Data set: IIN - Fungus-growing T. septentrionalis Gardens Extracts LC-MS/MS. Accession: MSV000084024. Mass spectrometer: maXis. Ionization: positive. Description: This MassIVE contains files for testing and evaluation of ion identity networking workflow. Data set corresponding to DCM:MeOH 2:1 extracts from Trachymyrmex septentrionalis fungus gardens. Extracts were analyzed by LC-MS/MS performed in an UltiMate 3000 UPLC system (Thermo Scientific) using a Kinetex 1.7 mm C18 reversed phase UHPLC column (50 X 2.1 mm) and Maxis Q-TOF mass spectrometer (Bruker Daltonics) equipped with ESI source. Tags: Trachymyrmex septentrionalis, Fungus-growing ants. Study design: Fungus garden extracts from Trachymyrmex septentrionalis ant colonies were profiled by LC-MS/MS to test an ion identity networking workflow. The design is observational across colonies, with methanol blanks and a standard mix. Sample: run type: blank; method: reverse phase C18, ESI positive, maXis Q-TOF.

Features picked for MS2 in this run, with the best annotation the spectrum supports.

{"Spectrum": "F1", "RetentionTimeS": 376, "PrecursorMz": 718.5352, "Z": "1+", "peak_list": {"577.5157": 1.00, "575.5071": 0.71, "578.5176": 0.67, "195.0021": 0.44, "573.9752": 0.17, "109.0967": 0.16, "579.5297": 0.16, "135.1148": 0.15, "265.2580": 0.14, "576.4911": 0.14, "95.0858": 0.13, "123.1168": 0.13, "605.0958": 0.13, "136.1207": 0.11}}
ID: The ion is C39H77NO8P+. Likely class: Glycerophospholipids.
Assigned peaks: 577.5157 C37H69O4+ (loss of C2H8NO4P) | 575.5071 C37H67O4+ (loss of C2H10NO4P) | 123.1168 C9H15+ | 95.0858 C7H11+

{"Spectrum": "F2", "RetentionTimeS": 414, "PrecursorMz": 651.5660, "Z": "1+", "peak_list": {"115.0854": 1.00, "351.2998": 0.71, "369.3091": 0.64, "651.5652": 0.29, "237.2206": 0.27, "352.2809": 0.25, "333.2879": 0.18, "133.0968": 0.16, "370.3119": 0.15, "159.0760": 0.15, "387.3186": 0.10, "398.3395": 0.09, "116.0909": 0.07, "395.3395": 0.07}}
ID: C39H75N2O5+; most likely C39H74N2O5 as [M+H]+. No structure assigned.
Ranked candidates for C39H74N2O5 [M+H]+: CCCCCCCCC=CCCCCCCCC(=O)OC(CCCCCCCCCCCCC)CC(=O)NC(CCCN)C(=O)O (in silico) 0.09 | CCCCCCCCC=CCCCCCCCC(=O)OC(CCCCCCCC)CCCCCCC(=O)NC(CCCN)C(=O)O 0.07 | something else 0.84
Assigned peaks: 651.5652 C39H75N2O5+ (precursor) | 387.3186 C21H43N2O4+ | 369.3091 C21H41N2O3+ | 351.2998 C21H39N2O2+ | 333.2879 C21H37N2O+ | 237.2206 C16H29O+ | 159.0760 C6H11N2O3+ | 133.0968 C5H13N2O2+ | 115.0854 C5H11N2O+

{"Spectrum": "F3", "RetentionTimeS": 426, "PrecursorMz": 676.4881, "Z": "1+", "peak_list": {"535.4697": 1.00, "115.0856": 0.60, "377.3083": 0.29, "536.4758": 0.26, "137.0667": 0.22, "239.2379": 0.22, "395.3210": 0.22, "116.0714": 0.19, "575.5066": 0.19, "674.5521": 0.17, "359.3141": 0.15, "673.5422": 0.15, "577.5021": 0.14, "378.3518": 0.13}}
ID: phosphatidylethanolamine; PE 31:1; C36H70NO8P; [M+H]+.
Assigned peaks: 535.4697 C34H63O4+ (loss of C2H8NO4P) | 359.3141 C21H43O4+ | 239.2379 C16H31O+ | 116.0714 C5H10NO2+

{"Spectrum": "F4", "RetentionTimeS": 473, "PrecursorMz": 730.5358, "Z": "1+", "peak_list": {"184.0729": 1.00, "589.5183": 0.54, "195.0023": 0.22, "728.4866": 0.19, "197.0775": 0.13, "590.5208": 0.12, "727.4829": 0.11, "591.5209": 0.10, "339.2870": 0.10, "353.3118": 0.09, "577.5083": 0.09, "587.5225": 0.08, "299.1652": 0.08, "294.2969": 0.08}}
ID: The ion is C40H77NO8P+. Likely class: Glycerophospholipids.
Assigned peaks: 589.5183 C38H69O4+ (loss of C2H8NO4P) | 339.2870 C21H39O3+ | 299.1652 C19H23O3+ | 184.0729 C5H15NO4P+

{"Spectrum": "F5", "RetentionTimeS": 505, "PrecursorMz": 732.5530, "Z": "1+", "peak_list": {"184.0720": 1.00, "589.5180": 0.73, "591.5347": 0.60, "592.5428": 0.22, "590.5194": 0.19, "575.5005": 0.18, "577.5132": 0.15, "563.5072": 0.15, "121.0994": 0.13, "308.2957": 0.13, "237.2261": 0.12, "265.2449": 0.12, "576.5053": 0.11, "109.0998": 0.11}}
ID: The ion is C40H79NO8P+. Likely class: Glycerophospholipids.
Assigned peaks: 592.5428 C34H75NO4P+ (loss of C6H4O4) | 591.5347 C38H71O4+ (loss of C2H8NO4P) | 589.5180 C38H69O4+ (loss of C2H10NO4P) | 575.5005 C37H67O4+ (loss of C3H12NO4P) | 308.2957 C20H38NO+ | 184.0720 C5H15NO4P+ | 109.0998 C8H13+

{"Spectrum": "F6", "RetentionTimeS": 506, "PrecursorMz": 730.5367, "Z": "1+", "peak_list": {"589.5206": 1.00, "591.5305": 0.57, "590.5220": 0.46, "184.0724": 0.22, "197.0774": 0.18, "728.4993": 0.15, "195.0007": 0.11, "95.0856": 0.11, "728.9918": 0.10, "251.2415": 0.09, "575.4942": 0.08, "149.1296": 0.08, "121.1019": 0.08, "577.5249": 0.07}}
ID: The ion is C40H77NO8P+. Likely class: Glycerophospholipids.
Assigned peaks: 589.5206 C38H69O4+ (loss of C2H8NO4P) | 184.0724 C5H15NO4P+ | 121.1019 C9H13+ | 95.0856 C7H11+

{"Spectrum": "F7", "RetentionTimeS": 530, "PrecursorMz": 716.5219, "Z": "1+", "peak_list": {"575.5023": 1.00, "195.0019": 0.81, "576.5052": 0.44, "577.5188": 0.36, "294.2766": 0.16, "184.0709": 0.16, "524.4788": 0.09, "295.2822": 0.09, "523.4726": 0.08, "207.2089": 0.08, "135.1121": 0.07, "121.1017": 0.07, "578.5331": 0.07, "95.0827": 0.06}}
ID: The ion is C39H75NO8P+.
Assigned peaks: 577.5188 C37H69O4+ (loss of C2H6NO4P) | 575.5023 C37H67O4+ (loss of C2H8NO4P) | 523.4726 C33H63O4+ (loss of C6H12NO4P) | 294.2766 C19H36NO+ | 207.2089 C15H27+ | 121.1017 C9H13+

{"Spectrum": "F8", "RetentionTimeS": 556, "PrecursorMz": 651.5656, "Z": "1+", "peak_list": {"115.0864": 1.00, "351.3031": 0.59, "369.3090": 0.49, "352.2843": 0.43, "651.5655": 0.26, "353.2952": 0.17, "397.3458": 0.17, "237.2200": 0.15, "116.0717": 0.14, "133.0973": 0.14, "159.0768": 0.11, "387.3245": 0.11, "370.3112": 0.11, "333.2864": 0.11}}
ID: C39H75N2O5+; most likely C39H74N2O5 as [M+H]+. No structure assigned. Likely class: Carboxylic acids and derivatives.
Ranked candidates for C39H74N2O5 [M+H]+: CCCCCCCCC=CCCCCCCCC(=O)OC(CCCCCCCCCCCCC)CC(=O)NC(CCCN)C(=O)O (in silico) 0.09 | CCCCCCCCC=CCCCCCCCC(=O)OC(CCCCCCCC)CCCCCCC(=O)NC(CCCN)C(=O)O 0.07 | something else 0.84
Assigned peaks: 651.5655 C39H75N2O5+ (precursor) | 387.3245 C21H43N2O4+ | 369.3090 C21H41N2O3+ | 353.2952 C24H37N2+ | 352.2843 C21H38NO3+ | 237.2200 C16H29O+ | 159.0768 C6H11N2O3+ | 133.0973 C5H13N2O2+ | 116.0717 C5H10NO2+ | 115.0864 C5H11N2O+

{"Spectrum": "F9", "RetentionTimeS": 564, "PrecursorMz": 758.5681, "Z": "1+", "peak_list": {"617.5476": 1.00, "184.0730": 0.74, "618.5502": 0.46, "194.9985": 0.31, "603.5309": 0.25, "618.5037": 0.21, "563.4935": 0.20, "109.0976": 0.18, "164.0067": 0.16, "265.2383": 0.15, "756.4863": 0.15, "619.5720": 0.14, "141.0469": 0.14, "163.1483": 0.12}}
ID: The ion is C42H81NO8P+. Likely class: Glycerophospholipids.
Assigned peaks: 618.5037 C38H68NO5+ (loss of C4H13O3P) | 617.5476 C40H73O4+ (loss of C2H8NO4P) | 184.0730 C5H15NO4P+ | 163.1483 C12H19+

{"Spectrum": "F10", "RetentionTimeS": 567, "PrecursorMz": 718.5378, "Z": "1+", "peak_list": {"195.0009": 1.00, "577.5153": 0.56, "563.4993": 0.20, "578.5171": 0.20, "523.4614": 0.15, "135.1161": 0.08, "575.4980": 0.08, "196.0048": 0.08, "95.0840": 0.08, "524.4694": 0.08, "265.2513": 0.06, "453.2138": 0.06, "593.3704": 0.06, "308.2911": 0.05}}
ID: Level 3: PE 34:1 | C39H76NO8P | [M+H]+. Only the total of carbons and double bonds is known.
Assigned peaks: 577.5153 C37H69O4+ (loss of C2H8NO4P) | 524.4694 C32H62NO4+ (loss of C7H15O4P) | 265.2513 C18H33O+ | 135.1161 C10H15+

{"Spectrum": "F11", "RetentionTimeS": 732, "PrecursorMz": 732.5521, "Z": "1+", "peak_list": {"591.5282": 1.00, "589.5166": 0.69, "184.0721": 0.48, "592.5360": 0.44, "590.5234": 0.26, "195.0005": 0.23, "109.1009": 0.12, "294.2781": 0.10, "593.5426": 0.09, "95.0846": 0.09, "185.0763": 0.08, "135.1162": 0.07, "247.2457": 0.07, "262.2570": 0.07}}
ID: The ion is C40H79NO8P+. Likely class: Glycerophospholipids.
Assigned peaks: 590.5234 C34H73NO4P+ (loss of C6H6O4) | 589.5166 C38H69O4+ (loss of C2H10NO4P) | 294.2781 C19H36NO+ | 184.0721 C5H15NO4P+ | 135.1162 C10H15+ | 109.1009 C8H13+ | 95.0846 C7H11+
